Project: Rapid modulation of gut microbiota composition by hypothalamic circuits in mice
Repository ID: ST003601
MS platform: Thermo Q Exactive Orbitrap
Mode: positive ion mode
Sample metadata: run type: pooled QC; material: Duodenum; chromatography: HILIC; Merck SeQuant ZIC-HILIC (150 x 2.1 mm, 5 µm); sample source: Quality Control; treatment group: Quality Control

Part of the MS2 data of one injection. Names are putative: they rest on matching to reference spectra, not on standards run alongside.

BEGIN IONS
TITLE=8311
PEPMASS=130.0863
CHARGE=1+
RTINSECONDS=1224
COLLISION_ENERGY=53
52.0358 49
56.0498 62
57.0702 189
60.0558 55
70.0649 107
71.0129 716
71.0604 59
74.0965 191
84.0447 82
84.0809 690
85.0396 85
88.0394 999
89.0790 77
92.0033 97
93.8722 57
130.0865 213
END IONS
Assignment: C6H12NO2+; most likely C6H11NO2 as [M+H]+. No structure assigned.
Structure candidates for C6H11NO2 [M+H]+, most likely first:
Pipecolic acid, O=C(O)C1CCCCN1, p=0.33
2-iminohexanoic acid, CCCCC(=N)C(=O)O, p=0.04
none of these, p=0.63
Fragment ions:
130.0865 = precursor
88.0394 = C3H6NO2+ (C3H6 lost)
84.0809 = C5H10N+ (CH2O2 lost)
84.0447 = C4H6NO+ (C2H6O lost)
74.0965 = C4H12N+ (C2O2 lost)
71.0129 = C3H3O2+ (C3H9N lost)
70.0649 = C4H8N+ (C2H4O2 lost)
57.0702 = C4H9+ (C2H3NO2 lost)
56.0498 = C3H6N+ (C3H6O2 lost)

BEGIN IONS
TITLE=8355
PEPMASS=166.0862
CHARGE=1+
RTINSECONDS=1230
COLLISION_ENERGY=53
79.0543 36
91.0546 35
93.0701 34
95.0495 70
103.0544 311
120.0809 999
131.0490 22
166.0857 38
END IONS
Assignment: Neutral formula C9H11NO2 ([M+H]+); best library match Phenylalanine, SMILES NC(Cc1ccccc1)C(=O)O. (Organic acids and derivatives > Carboxylic acids and derivatives).
Fragment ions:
166.0857 = precursor
120.0809 = C8H10N+ phenylalanine immonium
103.0544 = C8H7+ (CH5NO2 lost)
95.0495 = C6H7O+ (C3H5NO lost)
93.0701 = C7H9+ (C2H3NO2 lost)
91.0546 = C7H7+ benzyl/tropylium
79.0543 = C6H7+ (C3H5NO2 lost)

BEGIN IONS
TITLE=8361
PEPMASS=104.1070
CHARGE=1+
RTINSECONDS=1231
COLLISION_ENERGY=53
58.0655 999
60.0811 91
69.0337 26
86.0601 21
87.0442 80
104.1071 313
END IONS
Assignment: Ion formula C5H14NO+; adduct and structure open. Likely class: Organonitrogen compounds.
Fragment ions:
104.1071 = precursor
60.0811 = C3H10N+ (C2H4O lost)
58.0655 = C3H8N+ (C2H6O lost)

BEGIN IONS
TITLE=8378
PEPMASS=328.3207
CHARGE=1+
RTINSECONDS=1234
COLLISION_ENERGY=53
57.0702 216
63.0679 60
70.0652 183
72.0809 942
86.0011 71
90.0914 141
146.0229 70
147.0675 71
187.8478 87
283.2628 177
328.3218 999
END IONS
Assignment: C20H42NO2+; most likely C20H41NO2 as [M+H]+. No structure assigned. Likely class: Fatty Acyls.
Structure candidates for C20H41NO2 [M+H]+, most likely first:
2-(dimethylamino)ethyl hexadecanoate, CCCCCCCCCCCCCCCC(=O)OCCN(C)C, p=0.16
1-(dimethylamino)ethyl hexadecanoate, CCCCCCCCCCCCCCCC(=O)OC(C)N(C)C, p=0.09
none of these, p=0.75
Fragment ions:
328.3218 = precursor
283.2628 = C18H35O2+ (C2H7N lost)
90.0914 = C4H12NO+
72.0809 = C4H10N+
70.0652 = C4H8N+
57.0702 = C4H9+

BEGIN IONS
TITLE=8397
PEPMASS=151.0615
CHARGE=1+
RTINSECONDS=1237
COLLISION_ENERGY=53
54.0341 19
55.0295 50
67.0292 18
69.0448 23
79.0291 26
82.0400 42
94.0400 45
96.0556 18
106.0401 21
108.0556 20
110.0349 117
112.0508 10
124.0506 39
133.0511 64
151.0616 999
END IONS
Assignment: Level 3: related to the [M+H]+ ion of Hypoxanthine, O=c1[nH]cnc2[nH]cnc12, with +CH2 (+14.0157 Da). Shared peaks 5, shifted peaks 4. That gives C6H6N4O ([M+H]+). The scaffold is a hypothesis.
Fragment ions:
151.0616 = precursor
133.0511 = C6H5N4+ (H2O lost)
124.0506 = C5H6N3O+ (HCN lost)
110.0349 = C4H4N3O+ (C2H3N lost)
108.0556 = C5H6N3+ (HNCO lost)
106.0401 = C5H4N3+ (CH3NO lost)
96.0556 = C4H6N3+ (C2HNO lost)
94.0400 = C4H4N3+ (C2H3NO lost)
82.0400 = C3H4N3+ (C3H3NO lost)
79.0291 = C4H3N2+ (C2H4N2O lost)
69.0448 = C3H5N2+ (C3H2N2O lost)
67.0292 = C3H3N2+ (C3H4N2O lost)
55.0295 = C2H3N2+ (C4H4N2O lost)
54.0341 = C3H4N+ (C3H3N3O lost)

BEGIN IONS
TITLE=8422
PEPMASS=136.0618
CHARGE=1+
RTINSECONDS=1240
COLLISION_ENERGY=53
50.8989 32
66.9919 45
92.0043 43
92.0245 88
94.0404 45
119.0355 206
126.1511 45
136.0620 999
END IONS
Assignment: Ion formula C5H6N5+; adduct and structure open.
Fragment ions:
136.0620 = precursor
119.0355 = C5H3N4+ (NH3 lost)
94.0404 = C4H4N3+ (CH2N2 lost)
92.0245 = C4H2N3+ (CH4N2 lost)

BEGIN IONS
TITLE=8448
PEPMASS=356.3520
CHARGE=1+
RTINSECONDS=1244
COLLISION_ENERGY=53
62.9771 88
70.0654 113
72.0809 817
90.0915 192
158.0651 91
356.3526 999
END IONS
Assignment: Ion formula C22H46NO2+; adduct and structure open.
Fragment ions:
356.3526 = precursor
90.0915 = C4H12NO+
72.0809 = C4H10N+
70.0654 = C4H8N+

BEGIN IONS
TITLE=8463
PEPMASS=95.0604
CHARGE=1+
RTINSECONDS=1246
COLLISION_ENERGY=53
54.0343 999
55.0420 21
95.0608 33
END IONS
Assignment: Ion formula C5H7N2+; adduct and structure open.
Fragment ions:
95.0608 = precursor
54.0343 = C3H4N+ (C2H3N lost)
